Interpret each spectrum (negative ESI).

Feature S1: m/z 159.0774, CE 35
159.0769 51 C6H11N2O3- precursor
115.0874 37
88.0401 105 C3H6NO2- loss of C3H5NO
61.0176 63
59.0135 999 C2H3O2-
Annotation: The ion is C6H11N2O3-. Estimated probability 0.98. Elutes at 5.9 min.

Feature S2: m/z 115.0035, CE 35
115.0033 86 C4H3O4- precursor
71.0135 999 C3H3O2- loss of CO2
63.0327 65
Annotation: The ion is C4H3O4-. Possibly formed in the source. Estimated probability 0.98. Elutes at 5.4 min.

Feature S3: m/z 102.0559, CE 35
102.0557 999 C4H8NO2- precursor
89.0801 47
67.0167 50
59.0134 190 C2H3O2- loss of C2H5N
Annotation: The ion is C4H8NO2-. Possibly formed in the source. Estimated probability 1.00. Elutes at 6.0 min.

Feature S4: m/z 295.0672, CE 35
232.0405 23
203.9680 28
115.0033 999 C4H3O4-
77.0439 22
73.0218 24
71.0135 413 C3H3O2-
59.0135 26
Annotation: C10H15O10-; most likely C10H16O10 as [M-H]-. No structure assigned. Estimated probability 0.98. Elutes at 5.4 min.
Chance of each structure for C10H16O10 [M-H]-: O=C(O)C=CC(=O)OC(O)C(O)C(O)C(O)C(O)CO 14% | Malic acid-1-O-glucopyranoside, O=C(O)CC(OC1OC(CO)C(O)C(O)C1O)C(=O)O 7% | O=CC(OC(=O)C(O)CC(=O)O)C(O)C(O)C(O)CO 3% | other 76%

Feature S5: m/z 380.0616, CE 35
282.0840 753 C10H12N5O5- loss of H3PO4
150.0417 999 C5H4N5O-
133.0151 164
108.0199 23
Annotation: Level 4: C10H16N5O9P | [M-H]-. Elutes at 4.9 min.

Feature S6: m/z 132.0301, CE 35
132.0298 210 C4H6NO4- precursor
115.0033 361 C4H3O4- loss of NH3
114.0191 43 C4H4NO3- loss of H2O
88.0400 999 C3H6NO2- loss of CO2
75.9947 20
72.0087 25
71.9251 23
71.0135 360 C3H3O2- loss of CH3NO2
Annotation: The ion is C4H6NO4-. Class: Carboxylic acids and derivatives. Estimated probability 1.00. Elutes at 6.0 min.

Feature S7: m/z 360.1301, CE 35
267.1404 48
201.2007 47
180.0663 999 C9H10NO3-
163.0395 163 C9H7O3-
158.1975 42
150.0116 73
150.0036 59 C3H4NO6-
149.9955 70
119.0497 167 C8H7O-
119.0345 65 C4H7O4-
113.0237 51 C5H5O3-
110.8987 49
93.0342 53 C6H5O-
89.0238 88 C3H5O3-
86.0377 42
79.9119 45
71.0133 90 C3H3O2-
59.0134 212 C2H3O2-
Annotation: C15H22NO9- fits the precursor and fragments; [M-H]- of C15H23NO9. Structure not assigned. Elutes at 5.5 min.

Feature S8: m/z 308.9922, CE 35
290.9811 245 C9H7O9S- loss of H2O
192.9804 120 C5H5O6S-
174.9702 999 C5H3O5S-
133.0139 672 C4H5O5-
115.0031 362 C4H3O4-
95.9468 86
94.9801 208 CH3O3S-
Annotation: Formula C9H10O10S ([M-H]-), rings plus double bonds: 5. No structure assigned. Elutes at 6.0 min.

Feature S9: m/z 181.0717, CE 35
181.0712 207 C6H13O6- precursor
113.0238 79 C5H5O3- loss of CH8O3
101.0240 400 C4H5O3- loss of C2H8O3
89.0239 220 C3H5O3- loss of C3H8O3
85.0291 135 C4H5O2- loss of C2H8O4
73.0291 175 C3H5O2-
71.0135 858 C3H3O2-
59.0135 999 C2H3O2-
Annotation: C6H14O6, [M-H]-: Mannitol or an isomer (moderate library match). OC(C(O)CO)C(O)C(O)CO. Elutes at 5.3 min.

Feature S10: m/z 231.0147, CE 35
115.0033 999 C4H3O4-
71.0135 751 C3H3O2-
59.0134 25
Annotation: The ion is C8H7O8-. Estimated probability 1.00. Elutes at 5.4 min.

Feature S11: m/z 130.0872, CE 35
130.0869 999 C6H12NO2- precursor
113.0603 8 C6H9O2- loss of NH3
92.8905 7
88.8691 8
84.0814 16 C5H10N- loss of CH2O2
82.0658 9 C5H8N- loss of CH4O2
Annotation: The ion is C6H12NO2-. Estimated probability 1.00. Elutes at 4.7 min.

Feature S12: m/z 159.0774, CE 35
159.0769 34 C6H11N2O3- precursor
115.0871 32
88.0401 63 C3H6NO2- loss of C3H5NO
61.0176 52
59.0135 999 C2H3O2-
Annotation: The ion is C6H11N2O3-. Estimated probability 0.98. Elutes at 5.6 min.

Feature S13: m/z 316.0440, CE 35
255.2328 32
168.9904 120 C3H6O6P-
147.0484 23
146.0456 49 C5H8NO4-
128.0347 22
102.0555 21
96.9693 999 H2O4P-
78.9587 256 O3P-
Annotation: C8H15NO10P-; most likely C8H16NO10P as [M-H]-. No structure assigned. Estimated probability 0.98. Elutes at 6.1 min.

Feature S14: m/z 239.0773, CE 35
119.0346 100 C4H7O4-
113.0240 107 C5H5O3-
101.0241 147 C4H5O3-
95.0134 23
89.0241 338 C3H5O3-
85.0292 67 C4H5O2-
71.0135 327 C3H3O2-
59.0135 999 C2H3O2-
Annotation: The ion is C8H15O8-. Estimated probability 0.99. Elutes at 5.5 min.

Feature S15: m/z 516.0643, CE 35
369.0103 149
147.0487 23
146.0455 999 C5H8NO4-
128.0349 198
102.0557 127 C4H8NO2-
Annotation: Formula only (level 4): ion C14H21F3NO14S-; adduct uncertain. Elutes at 6.0 min.

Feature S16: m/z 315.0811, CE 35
255.2326 145
168.9904 117
168.0274 330 C5H7NNaO4-
146.0454 999 C5H8NO4-
128.0349 372 C5H6NO3-
102.0557 416 C4H8NO2-
100.0399 50 C4H6NO2-
96.9693 986
78.9587 241
Annotation: The ion is C10H16N2NaO8-. Another ion of the same compound would help confirm this. Estimated probability 0.96. Elutes at 6.1 min.

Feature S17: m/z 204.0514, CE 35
204.0508 77 C7H10NO6- precursor
160.0611 30
132.0298 156 C4H6NO4- loss of C3H4O2
116.0713 74 C5H10NO2- loss of C2O4
115.0033 254 C4H3O4- loss of C3H7NO2
88.0400 999 C3H6NO2-
73.0290 21
71.0135 194 C3H3O2-
Annotation: The ion is C7H10NO6-. Estimated probability 1.00. Elutes at 6.0 min.

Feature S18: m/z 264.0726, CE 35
264.0724 104 C9H14NO8- precursor
237.9640 41
186.0403 117 C7H8NO5- loss of C2H6O3
160.0608 93 C6H10NO4-
150.0056 62
146.0454 272 C5H8NO4-
141.8806 47
135.0293 81 C4H7O5-
128.0349 999 C5H6NO3-
102.0557 260 C4H8NO2-
94.9802 75
86.0606 122 C4H8NO-
84.0452 217 C4H6NO-
75.0083 177 C2H3O3-
74.0242 170 C2H4NO2-
69.0732 41
Annotation: The ion is C9H14NO8-. Estimated probability 1.00. Elutes at 6.0 min.

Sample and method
Source: Vibrio cholerae
Instrument: Thermo Fusion Orbitrap
Method: hilic neg
Strain: N16961 background
Material: bacterial cells
Run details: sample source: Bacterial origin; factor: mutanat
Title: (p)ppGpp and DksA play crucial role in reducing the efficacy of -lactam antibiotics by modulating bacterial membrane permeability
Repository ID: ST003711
